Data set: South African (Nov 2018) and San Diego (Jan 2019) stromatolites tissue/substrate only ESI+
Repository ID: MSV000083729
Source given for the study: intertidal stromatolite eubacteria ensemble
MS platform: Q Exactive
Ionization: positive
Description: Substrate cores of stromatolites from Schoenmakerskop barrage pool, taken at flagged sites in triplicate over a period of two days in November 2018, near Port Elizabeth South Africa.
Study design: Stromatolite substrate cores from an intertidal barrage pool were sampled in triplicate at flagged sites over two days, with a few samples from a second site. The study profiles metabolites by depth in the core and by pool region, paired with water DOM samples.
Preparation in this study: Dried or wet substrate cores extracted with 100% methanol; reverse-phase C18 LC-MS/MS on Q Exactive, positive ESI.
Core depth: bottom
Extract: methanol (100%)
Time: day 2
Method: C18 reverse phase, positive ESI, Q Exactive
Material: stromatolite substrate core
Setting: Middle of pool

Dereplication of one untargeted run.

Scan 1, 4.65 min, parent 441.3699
top (>50%)	129.1023 [C6H13N2O+]; 441.3696 [C25H49N2O4+ precursor]
high (15-50%)	84.0810 [C5H10N+]; 116.0708
mid (4-15%)	111.0919 [C6H11N2+]; 130.0868 [C6H12NO2+]; 147.1131 [C6H15N2O2+]; 155.0820 [C7H11N2O2+]; 405.3479 [C25H45N2O2+ loss of 2 H2O]; 423.3586 [C25H47N2O3+ loss of H2O]
Interpretation: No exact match. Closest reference: 3-hydroxytetradecanoyl lysine, CCCCCCCCCCCC(O)CC(=O)NC(CCCCN)C(=O)O ([M+H]+ 373.3061), shifted by +68.0626 (+C5H8). Ion C25H49N2O4+, neutral C25H48N2O4. The formula is firmer than the structure.

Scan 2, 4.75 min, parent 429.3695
top (>50%)	129.1023 [C6H13N2O+]
high (15-50%)	84.0810 [C5H10N+]; 116.0707; 429.3690 [C24H49N2O4+ precursor]
mid (4-15%)	130.0864 [C6H12NO2+]; 147.1129 [C6H15N2O2+]; 155.0816 [C7H11N2O2+]; 393.3479 [C24H45N2O2+ loss of 2 H2O]; 411.3584 [C24H47N2O3+ loss of H2O]
Interpretation: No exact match. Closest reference: 3-hydroxylauroyl lysine, CCCCCCCCCC(O)CC(=O)NC(CCCCN)C(=O)O ([M+H]+ 345.2748), shifted by +84.0939 (+C6H12). That gives C24H48N2O4 ([M+H]+). Likely change: C6H12 more (longer chain). The formula is firmer than the structure.

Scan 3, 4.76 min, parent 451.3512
top (>50%)	151.0843 [C6H12N2NaO+]; 433.3405 [C24H46N2NaO3+ loss of H2O]; 451.3509 [C24H48N2NaO4+ precursor]
high (15-50%)	420.3089 [C23H43NNaO4+ loss of CH5N]
mid (4-15%)	433.2852
Interpretation: The ion is C24H48N2NaO4+. Estimated probability 0.99.

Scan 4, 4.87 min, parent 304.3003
top (>50%)	304.3001 [C21H38N+ precursor]
high (15-50%)	91.0543 [C7H7+]; 212.2374 [C14H30N+ loss of C7H8]
Interpretation: Benzododecinium, CCCCCCCCCCCC[N+](C)(C)Cc1ccccc1 or a close isomer (C21H38N, [M]+). Estimated probability 0.97.
Structure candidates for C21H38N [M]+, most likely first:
  Benzododecinium, CCCCCCCCCCCC[N+](C)(C)Cc1ccccc1 (0.97)
  other (0.03)

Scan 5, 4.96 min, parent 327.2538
top (>50%)	309.2425 [C19H33O3+ loss of H2O]
high (15-50%)	291.2321 [C19H31O2+ loss of 2 H2O]
mid (4-15%)	81.0700 [C6H9+]; 93.0700 [C7H9+]; 95.0857 [C7H11+]; 99.0805 [C6H11O+]; 107.0856 [C8H11+]; 165.1273 [C11H17O+]; 193.1588 [C13H21O+]
Interpretation: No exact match. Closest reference: FA 18:2;O ([M+H]+ 297.2424), shifted by +30.0106 (+CH2O). Ion C19H35O4+, neutral C19H34O4. The formula is firmer than the structure.

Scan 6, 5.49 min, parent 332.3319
top (>50%)	332.3312 [C23H42N+ precursor]
high (15-50%)	91.0543 [C7H7+]; 240.2687 [C16H34N+ loss of C7H8]
low (<4%)	149.0598; 195.9705
Interpretation: Benzyl-dimethyl-tetradecylammonium, CCCCCCCCCCCCCC[N+](C)(C)Cc1ccccc1 or a close isomer (C23H42N, [M]+). Estimated probability 0.99.
Structure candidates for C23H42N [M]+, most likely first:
  Benzyl-dimethyl-tetradecylammonium, CCCCCCCCCCCCCC[N+](C)(C)Cc1ccccc1 (0.99)
  other (0.01)

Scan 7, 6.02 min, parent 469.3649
top (>50%)	130.0500 [C5H8NO3+]
high (15-50%)	84.0446 [C4H6NO+]; 129.0659 [C5H9N2O2+]; 147.0765 [C5H11N2O3+]
mid (4-15%)	83.0606 [C4H7N2+]; 95.0856 [C7H11+]; 101.0710 [C4H9N2O+]; 102.0552 [C4H8NO2+]; 305.2828 [C21H37O+]
Interpretation: Likely formula C26H48N2O5 ([M+H]+, ion C26H49N2O5+). Class: Carboxylic acids and derivatives. Estimated probability 0.90.
Structure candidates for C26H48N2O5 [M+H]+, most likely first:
  CC(=O)CCCCCCCCCCCCCCCCCCC(=O)NC(CCC(N)=O)C(=O)O (in silico) (0.17)
  other (0.83)

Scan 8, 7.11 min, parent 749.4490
top (>50%)	120.0809 [C8H10N+]
high (15-50%)	174.1279 [C12H16N+]; 188.1438 [C13H18N+]; 305.1859 [C17H25N2O3+]; 359.2333 [C21H31N2O3+]; 721.4522 [C41H61N4O7+ loss of CO]
mid (4-15%)	86.0967 [C5H12N+]; 105.0703 [C8H9+]; 202.1232 [C13H16NO+]; 220.0972 [C12H14NO3+]; 234.1501; 242.2113 [C14H28NO2+]; 274.1434 [C16H20NO3+]; 333.1822 [C18H25N2O4+]; 386.2718; 387.2276 [C22H31N2O4+]; 389.2814 [C23H37N2O3+]; 457.3459 [C33H45O+]; 485.3372 [C29H45N2O4+]; 574.3835 [C32H52N3O6+]
Interpretation: Likely formula C42H60N4O8 ([M+H]+, ion C42H61N4O8+). Estimated probability 0.93.

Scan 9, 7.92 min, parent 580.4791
top (>50%)	81.0700 [C6H9+]; 83.0857 [C6H11+]; 95.0856 [C7H11+]; 97.1012 [C7H13+]; 109.1013 [C8H13+]; 111.1169 [C8H15+]
high (15-50%)	85.1013 [C6H13+]; 123.1171 [C9H15+]; 125.1325 [C9H17+]; 137.1319 [C10H17+]; 347.3672; 365.3773; 383.3888 [C25H51O2+]
mid (4-15%)	85.0649 [C5H9O+]; 127.9547; 151.1487 [C11H19+]; 153.1643 [C11H21+]; 165.1639 [C12H21+]; 291.2990; 340.1738; 340.3344; 345.8844; 531.1047
Interpretation: Likely formula C31H62O8 ([M+NH4]+, ion C31H66NO8+). Estimated probability 0.95.
Structure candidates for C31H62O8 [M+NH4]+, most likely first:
  CC(O)CCCCCCCCCCCCCCCCCCCCC(O)CCOC1OC(CO)C(O)C(O)C1O (in silico) (0.12)
  other (0.88)

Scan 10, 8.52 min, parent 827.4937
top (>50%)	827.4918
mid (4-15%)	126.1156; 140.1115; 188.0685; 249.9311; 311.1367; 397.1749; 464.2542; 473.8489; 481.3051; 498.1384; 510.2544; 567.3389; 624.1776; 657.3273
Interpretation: No confident match or formula.

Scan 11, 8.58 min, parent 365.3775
top (>50%)	81.0700 [C6H9+]; 95.0855 [C7H11+]; 97.1013 [C7H13+]; 109.1012 [C8H13+]
high (15-50%)	83.0856 [C6H11+]; 111.1171 [C8H15+]; 123.1169 [C9H15+]; 365.3762 [C25H49O+ precursor]
mid (4-15%)	85.0648 [C5H9O+]; 85.1013 [C6H13+]; 93.0703 [C7H9+]; 125.1322 [C9H17+]; 137.1323 [C10H17+]; 302.9136; 347.3666 [C25H47+ loss of H2O]
Interpretation: Tentative composition C25H49O+. Estimated probability 0.83.

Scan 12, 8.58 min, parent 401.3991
top (>50%)	81.0701 [C6H9+]; 95.0855 [C7H11+]; 97.1013 [C7H13+]; 109.1013 [C8H13+]
high (15-50%)	83.0856 [C6H11+]; 111.1169 [C8H15+]; 123.1169 [C9H15+]; 137.1323 [C10H17+]
mid (4-15%)	85.1012 [C6H13+]; 125.1323 [C9H17+]; 151.1483 [C11H19+]; 347.3688 [C25H47+ loss of 3 H2O]; 365.3794 [C25H49O+ loss of 2 H2O]
Interpretation: Likely formula C25H52O3 ([M+H]+, ion C25H53O3+). Estimated probability 0.98.

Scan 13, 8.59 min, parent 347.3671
top (>50%)	81.0701 [C6H9+]; 95.0855 [C7H11+]; 97.1012 [C7H13+]; 109.1012 [C8H13+]
high (15-50%)	83.0856 [C6H11+]; 111.1167 [C8H15+]; 123.1168 [C9H15+]; 347.3665 [C25H47+ precursor]
mid (4-15%)	79.0544 [C6H7+]; 85.1010 [C6H13+]; 91.8701; 137.1325 [C10H17+]; 151.1474 [C11H19+]
Interpretation: Tentative composition C25H47+. Estimated probability 0.72.

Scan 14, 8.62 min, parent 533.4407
top (>50%)	81.0700 [C6H9+]; 95.0856 [C7H11+]; 97.1012 [C7H13+]; 109.1012 [C8H13+]
high (15-50%)	83.0857 [C6H11+]; 111.1169 [C8H15+]; 123.1168 [C9H15+]; 137.1323 [C10H17+]
mid (4-15%)	79.0546 [C6H7+]; 85.1011 [C6H13+]; 125.1323 [C9H17+]; 139.1480 [C10H19+]; 151.1483 [C11H19+]; 165.1635 [C12H21+]; 347.3687; 365.3782 [C25H49O+]; 383.3891 [C25H51O2+]
Interpretation: Likely formula C30H60O7 ([M+H]+, ion C30H61O7+). Class: Fatty Acyls. Estimated probability 0.92.

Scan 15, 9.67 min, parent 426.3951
top (>50%)	76.0396 [C2H6NO2+]; 95.0856 [C7H11+]
high (15-50%)	81.0700 [C6H9+]; 83.0857 [C6H11+]; 97.1012 [C7H13+]; 109.1012 [C8H13+]; 111.1169 [C8H15+]; 123.1168 [C9H15+]
mid (4-15%)	85.1012 [C6H13+]; 137.1321 [C10H17+]; 165.1640 [C12H21+]; 251.8249; 269.2836 [C18H37O+]; 275.7308; 333.3517 [C24H45+ loss of C2H7NO3]; 351.3614 [C24H47O+ loss of C2H5NO2]; 369.3744 [C24H49O2+ loss of C2H3NO]
Interpretation: Likely formula C26H51NO3 ([M+H]+, ion C26H52NO3+). Estimated probability 0.98.
